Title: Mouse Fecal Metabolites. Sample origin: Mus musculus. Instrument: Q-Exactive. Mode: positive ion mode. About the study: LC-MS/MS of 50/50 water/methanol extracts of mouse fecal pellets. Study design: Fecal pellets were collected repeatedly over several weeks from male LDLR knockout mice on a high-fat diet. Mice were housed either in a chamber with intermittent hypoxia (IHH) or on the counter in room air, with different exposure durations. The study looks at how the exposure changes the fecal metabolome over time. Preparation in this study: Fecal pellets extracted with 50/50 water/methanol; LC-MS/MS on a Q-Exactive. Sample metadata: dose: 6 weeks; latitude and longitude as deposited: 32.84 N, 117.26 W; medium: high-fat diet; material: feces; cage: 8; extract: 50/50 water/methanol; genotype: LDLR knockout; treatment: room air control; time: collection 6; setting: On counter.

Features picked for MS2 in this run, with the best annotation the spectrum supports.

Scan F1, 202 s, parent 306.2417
306.2416 100 C19H32NO2+ precursor
215.1834 4
214.1801 26 C12H24NO2+
92.0574 4
91.0541 53 C7H7+
58.0655 14 C3H8N+
Assignment: Likely formula C19H32NO2 ([M]+, ion C19H32NO2+). Estimated probability 0.98.
Candidates for C19H32NO2 [M]+, with the chance of each: C[N+](C)(CCCCCCCCCC(=O)O)Cc1ccccc1 (in silico): 0.21 | none of these: 0.79

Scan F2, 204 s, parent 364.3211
364.3206 100 C23H42NO2+ precursor
331.1895 9
313.1786 6
285.1845 6
272.2577 15 C16H34NO2+
267.1737 21
256.2628 7 C16H34NO+
126.0220 8
91.0542 38 C7H7+
58.0655 12 C3H8N+
Assignment: Composition C23H42NO2+; not identified further. Estimated probability 0.96.
Candidates for C23H42NO2 [M]+, with the chance of each: benzoxonium chloride, CCCCCCCCCCCC[N+](CCO)(CCO)Cc1ccccc1: 0.06 | C[N+](C)(CCCCCCCCCCCCC(O)CO)Cc1ccccc1 (in silico): 0.06 | none of these: 0.88

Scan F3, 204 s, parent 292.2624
292.2625 100 C19H34NO+ precursor
269.1272 3
247.1685 5
229.1584 7
201.2044 4
200.2010 23 C12H26NO+
151.1118 4 C10H15O+
92.0584 4
91.0541 42 C7H7+
58.0655 13 C3H8N+
Assignment: Likely formula C19H34NO ([M]+, ion C19H34NO+). Class: Benzene and substituted derivatives. Estimated probability 0.90.
Candidates for C19H34NO [M]+, with the chance of each: C[N+](C)(CCCCCCCCCCO)Cc1ccccc1 (in silico): 0.22 | none of these: 0.78

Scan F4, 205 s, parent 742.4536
441.3069 24 C22H41N4O5+
231.1700 22 C11H23N2O3+
217.1334 17 C13H17N2O+
211.1441 70 C11H19N2O2+
183.1493 100 C10H19N2O+
155.0814 51 C7H11N2O2+
127.0867 41 C6H11N2O+
120.0808 19 C8H10N+
86.0964 40 C5H12N+
70.0653 85 C4H8N+
Assignment: Likely formula C38H59N7O8 ([M+H]+, ion C38H60N7O8+). Class: Polypeptides. Estimated probability 0.99.
Candidates for C38H59N7O8 [M+H]+, with the chance of each: CCC(C)C(NC(=O)C(NC(=O)C1CCCN1C(=O)C(Cc1ccccc1)NC(=O)C1CCCN1C(=O)CN)C(C)CC)C(=O)NC(C(=O)O)C(C)C: 0.48 | CCC(C)C(NC(=O)C1CCCN1C(=O)C(Cc1ccccc1)NC(=O)C1CCCN1C(=O)CN)C(=O)NC(CC(C)C)C(=O)NC(C(=O)O)C(C)C: 0.12 | none of these: 0.40

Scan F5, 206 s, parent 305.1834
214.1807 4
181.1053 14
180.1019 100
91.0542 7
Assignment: Unknown.

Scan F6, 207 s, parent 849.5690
390.2724 10
389.2684 32 C24H37O4+
372.2611 27
371.2578 100 C24H35O3+
354.2504 24
353.2471 83 C24H33O2+
335.2361 22 C24H31O+
211.1482 9 C16H19+
169.0972 9
157.1010 8 C12H13+
Assignment: Composition C48H81O12+; not identified further. Estimated probability 1.00.
Candidates for C24H40O6 [2M+H]+, with the chance of each: CC(CCC(=O)O)C1CCC2C3C(O)C(O)C4CC(O)CCC4(C)C3CC(O)C12C: 0.30 | 1beta-Hydroxycholic acid, CC(CCC(=O)O)C1CCC2C3C(O)CC4CC(O)CC(O)C4(C)C3CC(O)C12C: 0.07 | 2b-Hydroxycholate, CC(CCC(=O)O)C1CCC2C3C(O)CC4CC(O)C(O)CC4(C)C3CC(O)C12C: 0.06 | CC(CCC(=O)O)C1CCC2C3C(O)CC4(O)CC(O)CCC4(C)C3CC(O)C12C: 0.04 | none of these: 0.53

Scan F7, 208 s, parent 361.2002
361.2006 100 C21H29O5+ precursor
343.1906 9 C21H27O4+
270.2420 33
254.2474 18
173.0960 19 C12H13O+
163.1114 9 C11H15O+
161.0959 12 C11H13O+
109.1012 9 C8H13+
91.0541 64 C7H7+
58.0655 15
Assignment: Composition C21H29O5+; not identified further. Estimated probability 0.99.
Candidates for C21H28O5 [M+H]+, with the chance of each: CC12OCC3OC4=C5CC=C6CC(O)C(O)CC6(C)C5CCC4(CO1)C32: 0.06 | CC12CCC(=O)C=C1CCC1C2C(O)CC2(C)C1CC1OC12C(=O)CO: 0.03 | Aldosterone, CC12CCC(=O)C=C1CCC1C2C(O)CC2(C=O)C(C(=O)CO)CCC12: 0.03 | none of these: 0.88

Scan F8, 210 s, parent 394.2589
376.2479 10 C22H34NO4+
332.1931 20
331.1896 71 C20H27O4+
313.1790 20 C20H25O3+
285.1843 33 C19H25O2+
268.1773 27
267.1737 100 C19H23O+
211.1118 26 C15H15O+
209.1328 11 C16H17+
87.0442 9 C4H7O2+
Assignment: Composition C22H36NO5+; not identified further. Class: Prenol lipids. Estimated probability 0.99.

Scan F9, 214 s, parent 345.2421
328.2349 31
327.2311 100 C22H31O2+
283.1682 30 C19H23O2+
254.1993 25
253.1946 79 C19H25+
161.1324 30 C12H17+
159.1167 38 C12H15+
147.1168 29 C11H15+
121.1012 25 C9H13+
95.0855 23 C7H11+
Assignment: Composition C22H33O3+; not identified further. Estimated probability 1.00.

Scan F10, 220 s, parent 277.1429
259.1321 77 C16H19O3+
241.1224 40 C16H17O2+
231.1779 23
231.1377 100 C15H19O2+
217.1217 30 C14H17O2+
215.1062 25 C14H15O2+
189.0909 29 C12H13O2+
165.0910 28 C10H13O2+
123.0806 23 C8H11O+
93.0709 21 C7H9+
Assignment: Composition C16H21O4+; not identified further. Estimated probability 0.99.
Candidates, with the chance of each: CC1=C(C)C(=O)C(CCC2(C)CCC(=O)O2)=C(C)C1=O as [M+H]+: 0.11 | CC(=CCC1=C(C)C(=O)C(C)=C(C)C1=O)CCC(=O)O as [M+H]+: 0.07 | Tocopheronic acid, CC1=C(C)C(=O)C(CCC(C)(O)CCC(=O)O)=C(C)C1=O as [M+H-H2O]+: 0.06 | none of these: 0.76

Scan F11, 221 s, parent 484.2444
360.1629 25
359.1598 100 C19H23N2O5+
332.1682 6
331.1642 25 C18H23N2O4+
303.1692 8 C17H23N2O3+
271.1436 7 C16H19N2O2+
194.0810 6 C10H12NO3+
180.1019 23 C10H14NO2+
166.0861 14 C9H12NO2+
152.0706 10 C8H10NO2+
Assignment: Likely formula C26H33N3O6 ([M+H]+, ion C26H34N3O6+). Class: Tetrapyrroles and derivatives. Estimated probability 0.93.

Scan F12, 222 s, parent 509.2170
472.3428 5
430.2643 16
429.2610 54 C24H38NaO5+
413.2643 17 C24H38NaO4+
412.2538 31
411.2503 100 C24H36NaO4+
118.0862 11
107.0854 6 C8H11+
100.0757 51
81.0699 7 C6H9+
Assignment: Likely formula C24H38O8S ([M+Na]+, ion C24H38NaO8S+). Class: Steroids and steroid derivatives. Estimated probability 0.93.
Candidates for C24H38O8S [M+Na]+, with the chance of each: CC(CCC(=O)O)C1CCC2C3C(OS(=O)(=O)O)CC4CC(=O)CCC4(C)C3CC(O)C12C: 0.07 | CC(CCC(=O)O)C1CCC2C3C(O)CC4CC(OS(=O)(=O)O)CCC4(C)C3CC(=O)C12C (in silico): 0.04 | none of these: 0.89

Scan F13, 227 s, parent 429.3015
429.3013 100 C27H41O4+ precursor
412.2937 18
411.2889 46 C27H39O3+
393.2782 21 C27H37O2+
162.1122 17
159.1189 17
145.1012 18 C11H13+
107.0855 13 C8H11+
95.0854 22 C7H11+
81.0699 13
Assignment: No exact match. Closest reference: a known compound, CC(CCCC(CO)C(=O)O)C1CCC2C3C(O)CC4CC(O)CCC4(C)C3CC(O)C12C ([M+H-2H2O]+ 431.3156), shifted by -2.0157 (-H2). That gives C27H41O4+. The link is tentative.

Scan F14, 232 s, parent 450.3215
355.2638 56 C24H35O2+
271.2046 100 C19H27O+
253.1944 90
145.1017 38 C11H13+
121.1026 36
109.1012 47 C8H13+
107.0855 48 C8H11+
99.0804 73 C6H11O+
95.0854 39 C7H11+
81.0700 76 C6H9+
Assignment: Composition C26H44NO5+; not identified further. Estimated probability 0.99.

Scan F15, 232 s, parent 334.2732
334.2733 100 C21H36NO2+ precursor
271.2050 2
243.2144 4
242.2112 24 C14H28NO2+
92.0575 4
91.0542 52 C7H7+
58.0655 18 C3H8N+
Assignment: Likely formula C21H36NO2 ([M]+, ion C21H36NO2+). Class: Benzene and substituted derivatives. Estimated probability 0.94.
Candidates for C21H36NO2 [M]+, with the chance of each: C[N+](C)(CCCCCCCCCCCC(=O)O)Cc1ccccc1 (in silico): 0.22 | none of these: 0.78

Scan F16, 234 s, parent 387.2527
387.2526 100 C24H35O4+ precursor
371.2571 31
369.2420 67 C24H33O3+
353.2467 47
352.2346 21
351.2314 69 C24H31O2+
333.2203 32 C24H29O+
323.2360 33 C23H31O+
227.1429 26 C16H19O+
209.1324 37 C16H17+
Assignment: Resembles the [M+H-2H2O]+ spectrum of 3alpha,6beta,7beta,12alpha-Tetrahydroxy-5beta-cholan-24-oic Acid (CC(CCC(=O)O)C1CCC2C3C(O)C(O)C4CC(O)CCC4(C)C3CC(O)C12C, m/z 389.2686); the precursor differs by -H2. Ion formula C24H35O4+. The formula is firmer than the structure.

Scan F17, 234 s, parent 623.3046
605.3081 20
469.2154 30
468.2127 100 C25H30N3O6+
301.1537 68 C17H21N2O3+
299.1378 83 C17H19N2O3+
206.0814 56 C11H12NO3+
180.1019 39 C10H14NO2+
166.0884 18
162.0913 38 C10H12NO+
138.0918 39 C8H12NO+
Assignment: Likely formula C33H42N4O8 ([M+H]+, ion C33H43N4O8+). Class: Tetrapyrroles and derivatives. Estimated probability 0.92.

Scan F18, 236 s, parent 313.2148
313.2147 100 C21H29O2+ precursor
269.1895 27 C19H25O+
199.1483 22 C15H19+
185.1325 32 C14H17+
171.1167 74 C13H15+
159.1167 39 C12H15+
157.1010 49 C12H13+
145.1012 44 C11H13+
133.1012 70 C10H13+
119.0856 71 C9H11+
Assignment: Ion formula probably C21H29O2+. Estimated probability 0.81.

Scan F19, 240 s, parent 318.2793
318.2784 100 C21H36NO+ precursor
228.2321 6 C14H30NO+
227.2197 5
226.2164 29 C14H28NO+
109.1013 4 C8H13+
95.0855 4 C7H11+
92.0576 4
91.0542 58 C7H7+
81.0699 4 C6H9+
58.0655 21 C3H8N+
Assignment: Likely formula C21H36NO ([M]+, ion C21H36NO+). Class: Benzene and substituted derivatives. Estimated probability 0.91.
Candidates for C21H36NO [M]+, with the chance of each: CC(=O)CCCCCCCCCC[N+](C)(C)Cc1ccccc1 (in silico): 0.17 | none of these: 0.83

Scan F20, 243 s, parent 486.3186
486.3210 100 C29H44NO5+ precursor
468.3116 7 C29H42NO4+
353.2476 6 C24H33O2+
211.1472 4 C16H19+
210.1405 5 C16H18+•
183.1169 7 C14H15+
133.1013 6 C10H13+
128.0707 13 C6H10NO2+
119.0870 4
82.0652 6 C5H8N+
Assignment: Composition C29H44NO5+; not identified further. Estimated probability 0.98.

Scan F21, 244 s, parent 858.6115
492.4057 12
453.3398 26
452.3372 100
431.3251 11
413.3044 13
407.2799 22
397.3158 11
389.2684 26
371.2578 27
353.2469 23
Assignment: Not annotated.

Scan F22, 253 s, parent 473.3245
455.3147 51 C29H43O4+
397.2739 45 C26H37O3+
199.1482 37 C15H19+
173.1325 47 C13H17+
161.1323 57 C12H17+
159.1167 67 C12H15+
133.1013 35 C10H13+
119.0856 34 C9H11+
97.0648 100 C6H9O+
95.0855 31 C7H11+
Assignment: Composition C29H45O5+; not identified further. Estimated probability 1.00.

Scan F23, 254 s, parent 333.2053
333.2056 71 C20H29O4+ precursor
315.1952 58 C20H27O3+
287.1999 100 C19H27O2+
269.1895 72 C19H25O+
227.1434 42 C16H19O+
209.1357 42
145.1013 41 C11H13+
121.1028 43
109.1012 46 C8H13+
95.0854 49 C7H11+
Assignment: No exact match. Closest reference: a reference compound, CC1(C(=O)O)CCCC2(C)C1CCC13CC(CCC21)C1(CO)OC31 ([M+H-H2O]+ 317.2111), shifted by +15.9949 (+O). That gives C20H29O4+. The scaffold is a hypothesis.

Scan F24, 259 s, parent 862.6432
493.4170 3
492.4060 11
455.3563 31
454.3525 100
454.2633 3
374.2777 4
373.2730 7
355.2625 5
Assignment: Unassigned.

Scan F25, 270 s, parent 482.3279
464.2917 16
446.3088 17 C27H44NO2S+
429.3016 22
428.2982 58 C27H42NOS+
337.2518 29 C24H33O+
319.2414 16 C24H31+
174.0948 15 C8H16NOS+
126.0220 26 C2H8NO3S+
92.0527 29 C3H10NS+
75.0265 100 C3H7S+
Assignment: Likely formula C27H47NO4S ([M+H]+, ion C27H48NO4S+). Estimated probability 0.94.
Candidates for C27H47NO4S [M+H]+, with the chance of each: CSCCNC(=O)CCC(C)C1CCC2C3C(O)CC4CC(O)CCC4(C)C3CC(O)C12C: 0.45 | CSCCNC(=O)CCC(C)C1CCC2C3C(O)C(O)C4CC(O)CCC4(C)C3CCC12C: 0.14 | CSCCNC(=O)CCC(C)C1C(O)CC2C3C(O)CC4CC(O)CCC4(C)C3CCC21C (in silico): 0.03 | none of these: 0.38

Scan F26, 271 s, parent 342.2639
342.2639 35 C19H36NO4+ precursor
164.0727 8
147.1188 8
135.1185 9
133.1031 9
107.0867 9 C8H11+
95.0856 17 C7H11+
85.0284 100 C4H5O2+
81.0700 14 C6H9+
60.0816 11 C3H10N+
Assignment: Level 3: CAR 12:1 | C19H35NO4 | [M+H]+.

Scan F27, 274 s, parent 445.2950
445.2979 14 C27H41O5+ precursor
428.2876 34
427.2843 100 C27H39O4+
369.2421 21 C24H33O3+
209.1324 12 C16H17+
183.1169 16 C14H15+
173.0961 21 C12H13O+
155.0855 27 C12H11+
133.0649 14 C9H9O+
95.0855 13 C7H11+
Assignment: Composition C27H41O5+; not identified further. Class: Steroids and steroid derivatives. Estimated probability 1.00.

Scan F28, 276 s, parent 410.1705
394.1742 13
393.1635 32
392.1604 100 C20H21F3N3O2+
356.2658 7
355.2620 7
336.1698 18
321.1784 18
320.1752 61
302.1642 8 C17H21FN3O+
95.0856 7 C7H11+
Assignment: Formula only (level 4): C20H22F3N3O3, [M+H]+.

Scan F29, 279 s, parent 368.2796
368.2792 47 C21H38NO4+ precursor
189.1638 7 C14H21+
159.1164 6 C12H15+
133.1012 6 C10H13+
119.0854 6 C9H11+
109.1013 6 C8H13+
95.0855 9 C7H11+
85.0284 100 C4H5O2+
81.0699 10 C6H9+
60.0812 13 C3H10N+
Assignment: Composition C21H38NO4+; not identified further. Class: Fatty Acyls. Estimated probability 1.00.

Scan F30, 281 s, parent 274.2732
274.2734 100 C16H36NO2+ precursor
256.2628 16 C16H34NO+
149.0962 6
109.1024 4 C8H13+
106.0863 7 C4H12NO2+
95.0856 9 C7H11+
88.0765 8 C4H10NO+
81.0708 5 C6H9+
60.0448 12 C2H6NO+
57.0708 4 C4H9+
Assignment: Likely formula C16H35NO2 ([M+H]+, ion C16H36NO2+). Estimated probability 0.86.
Candidates, with the chance of each: Lauryldiethanolamine, CCCCCCCCCCCCN(CCO)CCO as [M+H]+: 0.20 | Palmitic acid, CCCCCCCCCCCCCCCC(=O)O as [M+NH4]+: 0.07 | none of these: 0.73

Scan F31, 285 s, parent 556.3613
521.3474 20
520.3420 45 C33H46NO4+
339.2691 23 C24H35O+
321.2574 27 C24H33+
182.0813 100 C9H12NO3+
166.0887 21
165.0546 42 C9H9O3+
136.0760 43 C8H10NO+
120.0810 24 C8H10N+
95.0855 16 C7H11+
Assignment: [M+H]+ of C33H49NO6: Tyr-DCA, CC(CCC(=O)NC(Cc1ccc(O)cc1)C(=O)O)C1CCC2C3CCC4CC(O)CCC4(C)C3CC(O)C12C, or an isomer much like it. Class: Steroids and steroid derivatives. Estimated probability 0.95.
Candidates for C33H49NO6 [M+H]+, with the chance of each: Tyr-DCA, CC(CCC(=O)NC(Cc1ccc(O)cc1)C(=O)O)C1CCC2C3CCC4CC(O)CCC4(C)C3CC(O)C12C: 0.43 | Tyr-CDCA, CC(CCC(=O)NC(Cc1ccc(O)cc1)C(=O)O)C1CCC2C3C(O)CC4CC(O)CCC4(C)C3CCC12C: 0.08 | none of these: 0.49

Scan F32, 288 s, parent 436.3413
436.3412 42 C26H46NO4+ precursor
391.2837 35 C24H39O4+
374.2756 34
373.2744 98 C24H37O3+
355.2630 93 C24H35O2+
337.2512 25 C24H33O+
310.2657 37 C23H34+•
309.2563 100 C23H33+
145.1030 44
85.0292 21 C4H5O2+
Assignment: Composition C26H46NO4+; not identified further. Class: Steroids and steroid derivatives. Estimated probability 0.91.

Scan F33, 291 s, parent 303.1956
303.1953 100 C19H27O3+ precursor
257.1894 91 C18H25O+
180.1019 68
165.0909 48 C10H13O2+
149.0961 42 C10H13O+
147.1167 27 C11H15+
123.0804 27 C8H11O+
109.1012 25 C8H13+
95.0855 24 C7H11+
81.0700 25 C6H9+
Assignment: Composition C19H27O3+; not identified further. Estimated probability 1.00.
Candidates for C19H26O3 [M+H]+, with the chance of each: CC1(C(=O)O)CCCC2(C)C3=CCC4CC3(CCC12)CC4=O: 0.24 | CC12CCCC3(COC1=O)C1CCC4CC1(CCC23)CC4=O: 0.08 | COc1cc2c(cc1C)CCC1C(C)(C(=O)O)CCCC21C: 0.05 | none of these: 0.63

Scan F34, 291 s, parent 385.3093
368.3033 31
367.2991 100 C26H39O+
349.2884 47 C26H37+
187.1482 43 C14H19+
173.1325 36 C13H17+
161.1324 46 C12H17+
159.1168 40 C12H15+
147.1168 38 C11H15+
113.0974 50
95.0854 31 C7H11+
Assignment: Composition C26H41O2+; not identified further. Class: Steroids and steroid derivatives. Estimated probability 0.99.
Candidates for C26H44O4 [M+H-2H2O]+, with the chance of each: CCC(=O)CCC(C)C1CCC2C3C(O)CC4CC(O)CCC4(C)C3CC(O)C12C: 0.42 | CCC(=O)CCC(C)C1CCC2C3CC(O)C4CC(O)CCC4(C)C3CC(O)C12C: 0.05 | CC(=O)CCC(C)C1CCC2C3C(O)CC4(C)CC(O)CCC4(C)C3CC(O)C12C: 0.04 | CCC(=O)CCC(C)C1CCC2C3CC(O)C4(O)CC(O)CCC4(C)C3CCC12C (in silico): 0.03 | none of these: 0.46

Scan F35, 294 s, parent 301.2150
301.2147 77 C20H29O2+ precursor
257.1895 68 C18H25O+
255.2101 100 C19H27+
180.1019 26
147.1168 38 C11H15+
137.0962 38 C9H13O+
133.1029 41
121.1013 57 C9H13+
109.1012 36 C8H13+
95.0855 24 C7H11+
Assignment: Composition C20H29O2+; not identified further. Estimated probability 0.99.

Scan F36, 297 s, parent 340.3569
340.3570 100 C22H46NO+ precursor
322.2607 2
321.2633 1
200.2009 4 C12H26NO+
186.2215 4 C12H28N+
184.2087 1
95.0854 1 C7H11+
81.0699 1 C6H9+
58.0655 1 C3H8N+
57.0703 1 C4H9+
Assignment: Composition C22H46NO+; not identified further. Estimated probability 1.00.

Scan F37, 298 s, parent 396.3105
396.3107 46 C23H42NO4+ precursor
357.2784 17
339.2675 6
109.1012 4 C8H13+
95.0854 7 C7H11+
86.0318 4
85.0284 100 C4H5O2+
81.0700 7 C6H9+
69.0701 8 C5H9+
60.0811 16 C3H10N+
Assignment: Composition C23H42NO4+; not identified further. Class: Fatty Acyls. Estimated probability 1.00.

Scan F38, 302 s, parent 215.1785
215.1794 100 C16H23+ precursor
173.1325 7 C13H17+
159.1167 14 C12H15+
145.1012 8 C11H13+
133.1014 13 C10H13+
121.1013 11 C9H13+
119.0856 12 C9H11+
107.0855 9 C8H11+
105.0699 9 C8H9+
95.0855 8 C7H11+
Assignment: Composition C16H23+; not identified further. Estimated probability 1.00.
